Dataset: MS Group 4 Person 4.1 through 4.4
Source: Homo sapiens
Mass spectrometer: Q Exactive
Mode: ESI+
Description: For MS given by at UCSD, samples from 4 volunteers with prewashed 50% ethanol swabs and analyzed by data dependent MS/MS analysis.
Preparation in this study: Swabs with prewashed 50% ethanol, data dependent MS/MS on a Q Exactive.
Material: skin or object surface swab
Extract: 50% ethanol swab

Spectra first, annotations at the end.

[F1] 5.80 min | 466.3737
89.0603:100;133.0860:66;239.1489:52 "C10H23O6+";421.3539:33 "C23H49O6+";85.1019:26 "C6H13+";177.1148:15;356.2029:14;85.0774:13;338.1887:11;339.1880:11;422.3634:7;466.3679:7;83.0617:5;149.0251:5
[F2] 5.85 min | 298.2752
298.2753:100 "precursor";95.0860:21 "C7H11+";97.1016:18 "C7H13+";83.0861:17 "C6H11+";109.1027:17;81.0705:17 "C6H9+";85.1017:12 "C6H13+";111.1171:9 "C8H15+";280.2679:8;123.1172:7 "C9H15+";245.2308:5;135.1185:5;121.1024:5 "C9H13+";137.1343:5
[F3] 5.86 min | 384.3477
338.3414:100 "C22H44NO+";339.3447:30;321.3148:28;97.1016:25 "C7H13+";83.0861:24 "C6H11+";95.0860:17 "C7H11+";303.3042:17;81.0705:15 "C6H9+";135.1169:15 "C10H15+";111.1171:14 "C8H15+";109.1015:14 "C8H13+";149.1325:11 "C11H17+";121.1014:11 "C9H13+";114.0916:9 "C6H12NO+"
[F4] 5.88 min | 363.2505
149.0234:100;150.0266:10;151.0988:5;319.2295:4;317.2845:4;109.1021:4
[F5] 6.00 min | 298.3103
298.3102:100 "precursor";102.0917:4 "C5H12NO+";95.0860:3 "C7H11+";85.1026:3;97.1025:2 "C7H13+";83.0867:2 "C6H11+";81.0712:2;123.1186:2;109.1026:2;110.0724:2;88.0768:1 "C4H10NO+";89.0609:1;116.1079:1 "C6H14NO+";149.0834:1
[F6] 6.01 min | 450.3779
89.0602:100;195.1225:45 "C8H19O5+";405.3574:40 "C23H49O5+";133.0873:36;406.3655:15;177.1135:12;85.1023:11 "C6H13+";85.0773:8;434.3251:6;347.1908:6;126.1038:5;281.9012:5;127.0523:5
[F7] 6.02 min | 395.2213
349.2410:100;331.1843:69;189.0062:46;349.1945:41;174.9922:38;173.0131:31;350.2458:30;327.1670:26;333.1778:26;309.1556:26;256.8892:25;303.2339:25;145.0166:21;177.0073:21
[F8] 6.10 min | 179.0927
137.0821:100 "C6H9N4+";116.9721:40;111.9686:38;179.0927:22 "precursor";95.0608:21 "C5H7N2+";129.9790:21;139.9878:18;110.0716:16 "C5H8N3+";136.0869:15 "C7H10N3+";138.1023:14;157.9738:14;113.9639:13;139.0613:12 "C5H7N4O+";112.0873:10 "C5H10N3+"
[F9] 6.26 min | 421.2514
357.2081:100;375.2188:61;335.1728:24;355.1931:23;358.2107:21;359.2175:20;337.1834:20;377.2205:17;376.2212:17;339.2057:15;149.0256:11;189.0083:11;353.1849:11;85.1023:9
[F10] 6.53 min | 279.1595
149.0233:100 "C8H5O3+";150.0266:11
[F11] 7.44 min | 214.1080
174.0902:100 "C9H10N4+•";173.0823:79 "C9H9N4+";214.1083:32 "precursor";133.0652:26;132.0558:25 "C7H6N3+";175.0998:20;134.0713:18 "C7H8N3+";188.1073:17 "C10H12N4+•";122.0715:12 "C6H8N3+";192.0222:11;187.0978:11 "C10H11N4+";146.0714:8 "C8H8N3+";147.0685:7;92.0383:7
[F12] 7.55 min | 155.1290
110.0717:100 "C5H8N3+";114.1029:24 "C5H12N3+";155.1290:23 "precursor";111.0920:20 "C6H11N2+";138.1025:19 "C7H12N3+";97.0765:18 "C5H9N2+";112.0875:16 "C5H10N3+";109.0764:11 "C6H9N2+";98.0969:10 "C6H12N+";113.1076:8 "C6H13N2+";139.1230:7;85.0766:6 "C4H9N2+";87.0922:5 "C4H11N2+";95.0609:5 "C5H7N2+"
[F13] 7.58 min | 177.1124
137.0822:100 "C6H9N4+";135.0794:90 "C7H9N3+•";136.0876:63 "C7H10N3+";177.1130:55 "precursor";134.0714:47 "C7H8N3+";95.0610:39 "C5H7N2+";110.0716:34 "C5H8N3+";82.0531:28;161.0821:16 "C8H9N4+";94.0531:16 "C5H6N2+•";119.0498:12;154.0976:12;120.0559:11 "C6H6N3+";175.0979:11
[F14] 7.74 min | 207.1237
165.1135:100 "C8H13N4+";80.9485:43;124.0871:39 "C6H10N3+";207.1237:35 "precursor";149.0709:35 "C8H9N2O+";166.0974:33 "C8H12N3O+";148.0869:29 "C8H10N3+";150.0658:17 "C7H8N3O+";83.0610:15 "C4H7N2+";115.9644:14;82.9455:12;190.0972:9 "C10H12N3O+";166.1168:8;133.9746:6
[F15] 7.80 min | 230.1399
230.1401:100 "precursor";148.0869:18 "C8H10N3+";189.1135:11 "C10H13N4+";149.0711:8 "C6H7N5+•";165.9625:6;190.1002:6;121.9730:5;213.1136:3 "C12H13N4+";107.0606:3 "C6H7N2+";167.9624:3;124.0871:3 "C6H10N3+";172.0870:2 "C10H10N3+";118.9497:2;123.9725:2

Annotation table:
F1 (466.3737): Ion C24H52NO7+, likely [M+NH4]+ of C24H48O7; structure open. Class: Carboxylic acids and derivatives.
F2 (298.2752): Composition C18H36NO2+; not identified further.
F3 (384.3477): Ion C23H46NO3+, likely [M+H]+ of C23H45NO3; structure open.
Chance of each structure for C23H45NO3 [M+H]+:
- 23-amino-23-oxotricosanoic acid, NC(=O)CCCCCCCCCCCCCCCCCCCCCC(=O)O: 4%
- 2-amino-8-oxotricosanoic acid, CCCCCCCCCCCCCCCC(=O)CCCCCC(N)C(=O)O: 4%
- none of these: 92%
F4 (363.2505): No confident match or formula.
F5 (298.3103): Ion C19H40NO+, likely [M+H]+ of C19H39NO; structure open.
Chance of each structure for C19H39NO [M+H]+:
- N-methyloctadecanamide, CCCCCCCCCCCCCCCCCC(=O)NC: 8%
- amylamine-C14:0, CCCCCCCCCCCCCC(=O)NCCCCC: 5%
- none of these: 87%
F6 (450.3779): Ion C24H52NO6+, likely [M+NH4]+ of C24H48O6; structure open.
F7 (395.2213): No confident match or formula.
F8 (179.0927): Composition C8H11N4O+; not identified further. Another ion of the same compound would help confirm this.
F9 (421.2514): Not annotated.
F10 (279.1595): Ion C16H23O4+, likely [M+H]+ of C16H22O4; structure open.
Chance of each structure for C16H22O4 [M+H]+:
- Dibutyl phthalate, CCCCOC(=O)c1ccccc1C(=O)OCCCC: 30%
- Diisobutyl phthalate, CC(C)COC(=O)c1ccccc1C(=O)OCC(C)C: 5%
- Octyl hydrogen phthalate, CCCCCCCCOC(=O)c1ccccc1C(=O)O: 5%
- none of these: 60%
F11 (214.1080): Composition C11H12N5+; not identified further.
F12 (155.1290): Ion C7H15N4+, likely [M+H]+ of C7H14N4; structure open.
F13 (177.1124): Composition C9H13N4+; not identified further.
F14 (207.1237): Composition C10H15N4O+; not identified further.
F15 (230.1399): Composition C12H16N5+; not identified further.
